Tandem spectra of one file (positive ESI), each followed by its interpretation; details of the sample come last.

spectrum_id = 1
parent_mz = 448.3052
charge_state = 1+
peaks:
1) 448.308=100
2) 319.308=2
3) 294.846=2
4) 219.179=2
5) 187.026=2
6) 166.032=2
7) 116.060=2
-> Unknown. RT 264 s.

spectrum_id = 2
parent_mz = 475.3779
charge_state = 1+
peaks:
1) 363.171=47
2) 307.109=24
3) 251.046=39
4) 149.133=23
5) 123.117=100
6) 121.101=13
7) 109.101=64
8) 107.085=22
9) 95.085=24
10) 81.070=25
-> Ion formula C30H51O4+; adduct and structure open. RT 476 s.
Fragment ions: 149.133: C11H17+; 123.117: C9H15+; 121.101: C9H13+; 109.101: C8H13+; 107.085: C8H11+; 95.085: C7H11+; 81.070: C6H9+

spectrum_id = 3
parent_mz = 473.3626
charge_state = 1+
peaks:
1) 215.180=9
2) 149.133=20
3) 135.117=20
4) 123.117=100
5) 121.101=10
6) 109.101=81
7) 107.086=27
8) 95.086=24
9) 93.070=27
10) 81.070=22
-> Ion formula C30H49O4+; adduct and structure open. RT 471 s.
Fragment ions: 215.180: C16H23+; 149.133: C11H17+; 135.117: C10H15+; 123.117: C9H15+; 121.101: C9H13+; 109.101: C8H13+; 107.086: C8H11+; 95.086: C7H11+; 93.070: C7H9+; 81.070: C6H9+

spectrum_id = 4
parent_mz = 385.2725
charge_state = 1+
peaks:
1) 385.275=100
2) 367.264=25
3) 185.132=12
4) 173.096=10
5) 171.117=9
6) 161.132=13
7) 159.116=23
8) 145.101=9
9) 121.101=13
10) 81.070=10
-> Tentative composition C25H37O3+. RT 284 s.
Fragment ions: 385.275: C25H37O3+ precursor; 367.264: C25H35O2+ (loss of H2O); 185.132: C14H17+; 173.096: C12H13O+; 171.117: C13H15+; 161.132: C12H17+; 159.116: C12H15+; 145.101: C11H13+; 121.101: C9H13+; 81.070: C6H9+

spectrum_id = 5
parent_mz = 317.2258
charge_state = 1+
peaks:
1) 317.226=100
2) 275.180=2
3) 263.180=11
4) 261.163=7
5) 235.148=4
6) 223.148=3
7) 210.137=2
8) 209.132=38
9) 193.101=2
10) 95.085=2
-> Tentative composition C24H29+. RT 278 s.
Fragment ions: 317.226: C24H29+ precursor; 275.180: C21H23+ (loss of C3H6); 263.180: C20H23+ (loss of C4H6); 261.163: C20H21+ (loss of C4H8); 235.148: C18H19+ (loss of C6H10); 223.148: C17H19+ (loss of C7H10); 209.132: C16H17+; 193.101: C15H13+; 95.085: C7H11+

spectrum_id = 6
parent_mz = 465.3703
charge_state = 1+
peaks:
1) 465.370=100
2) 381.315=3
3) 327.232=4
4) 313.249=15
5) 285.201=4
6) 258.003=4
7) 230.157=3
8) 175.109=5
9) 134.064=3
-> Ion formula C30H50NaO2+; adduct and structure open. RT 513 s.
Fragment ions: 465.370: C30H50NaO2+ precursor; 381.315: C27H41O+ (loss of C3H9NaO); 313.249: C20H34NaO+; 175.109: C10H16NaO+

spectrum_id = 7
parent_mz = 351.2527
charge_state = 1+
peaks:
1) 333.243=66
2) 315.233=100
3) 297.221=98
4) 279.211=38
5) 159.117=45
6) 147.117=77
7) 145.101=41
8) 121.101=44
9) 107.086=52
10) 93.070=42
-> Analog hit: pregnenolone | CC(=O)C1CCC2C3CC=C4CC(O)CCC4(C)C3CCC12C | [M+H]+ | delta +34.0055 | +H2O2. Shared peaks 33, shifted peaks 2. So [M+H]+ of C21H34O4. Likely change: two hydroxyls across a double bond. The formula is firmer than the structure. RT 240 s.
Fragment ions: 333.243: C21H33O3+ (loss of H2O); 315.233: C21H31O2+ (loss of 2 H2O); 159.117: C12H15+; 147.117: C11H15+; 145.101: C11H13+; 121.101: C9H13+; 107.086: C8H11+; 93.070: C7H9+

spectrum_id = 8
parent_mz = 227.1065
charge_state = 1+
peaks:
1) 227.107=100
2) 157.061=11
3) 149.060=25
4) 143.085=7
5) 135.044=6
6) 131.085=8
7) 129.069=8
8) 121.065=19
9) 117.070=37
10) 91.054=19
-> Ion formula C15H15O2+; adduct and structure open. RT 331 s.
Fragment ions: 227.107: C15H15O2+ precursor; 149.060: C9H9O2+ (loss of C6H6); 143.085: C11H11+ (loss of C4H4O2); 135.044: C8H7O2+ (loss of C7H8); 131.085: C10H11+ (loss of C5H4O2); 129.069: C10H9+ (loss of C5H6O2); 121.065: C8H9O+; 117.070: C9H9+; 91.054: C7H7+

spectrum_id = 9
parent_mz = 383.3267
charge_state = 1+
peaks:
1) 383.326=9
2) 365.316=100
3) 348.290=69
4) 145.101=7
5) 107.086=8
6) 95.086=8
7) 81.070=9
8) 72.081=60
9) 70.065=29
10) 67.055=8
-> Ion C22H43N2O3+, likely [M+H]+ of C22H42N2O3; structure open. RT 280 s.
Fragment ions: 383.326: C22H43N2O3+ precursor; 365.316: C22H41N2O2+ (loss of H2O); 348.290: C22H38NO2+ (loss of H2O + NH3); 145.101: C11H13+; 107.086: C8H11+; 95.086: C7H11+; 81.070: C6H9+; 72.081: C4H10N+; 70.065: C4H8N+; 67.055: C5H7+

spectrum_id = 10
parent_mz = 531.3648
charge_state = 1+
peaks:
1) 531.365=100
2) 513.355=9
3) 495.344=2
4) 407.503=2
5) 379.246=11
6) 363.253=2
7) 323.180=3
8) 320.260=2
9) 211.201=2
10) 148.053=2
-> Ion formula C30H52NaO6+; adduct and structure open. RT 321 s.
Ranked candidates for C30H52O6 [M+Na]+: CC(=CCCC(C)(O)C1CCC(C2(C)CCC(C3(C)CCC(C(C)(C)O)O3)O2)O1)CCC1OC1(C)C (0.12); something else (0.88)
Fragment ions: 531.365: C30H52NaO6+ precursor; 513.355: C30H50NaO5+ (loss of H2O); 379.246: C20H36NaO5+; 363.253: C22H35O4+; 148.053: C9H8O2+•

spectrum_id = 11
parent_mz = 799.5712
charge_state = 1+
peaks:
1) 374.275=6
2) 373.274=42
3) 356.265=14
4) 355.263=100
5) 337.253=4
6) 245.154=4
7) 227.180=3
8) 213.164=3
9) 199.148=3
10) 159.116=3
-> Ion formula C48H79O9+; adduct and structure open. Another ion of the same compound would help confirm this. RT 298 s.
Fragment ions: 373.274: C24H37O3+; 355.263: C24H35O2+

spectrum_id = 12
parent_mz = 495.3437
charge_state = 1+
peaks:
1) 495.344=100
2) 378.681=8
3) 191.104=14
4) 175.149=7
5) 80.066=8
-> Ion formula C30H48NaO4+; adduct and structure open. RT 444 s.
Fragment ions: 495.344: C30H48NaO4+ precursor; 191.104: C10H16NaO2+; 175.149: C13H19+

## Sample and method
Source: Rattus
Acquired on: Q Exactive
Preparation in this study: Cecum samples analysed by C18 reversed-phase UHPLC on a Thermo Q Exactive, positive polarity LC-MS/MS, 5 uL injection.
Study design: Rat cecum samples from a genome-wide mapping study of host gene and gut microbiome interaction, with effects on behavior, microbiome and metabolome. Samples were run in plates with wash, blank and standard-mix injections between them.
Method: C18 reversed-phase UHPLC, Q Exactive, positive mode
Material: cecum
Data set: SEED - Rat Cecum
Tags: SEED, CMI, rat, cecum
MassIVE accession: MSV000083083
